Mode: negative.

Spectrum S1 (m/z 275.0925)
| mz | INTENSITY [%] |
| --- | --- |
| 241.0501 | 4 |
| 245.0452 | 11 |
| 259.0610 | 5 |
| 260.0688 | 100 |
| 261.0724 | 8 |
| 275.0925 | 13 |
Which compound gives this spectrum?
Ion formula C15H15O5-; adduct and structure open. (p = 1.00). CE 27.5.
Assigned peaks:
241.0501 = C14H9O4-
245.0452 = C13H9O5-
259.0610 = C14H11O5-
260.0688 = C14H12O5-•
275.0925 = precursor

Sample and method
Species named by the depositors: Cyperus rotundus
Mass spectrometer: Q Exactive
Project: Reference metabolome of Cyperus rotundus, several tissues, redundant spectra removed
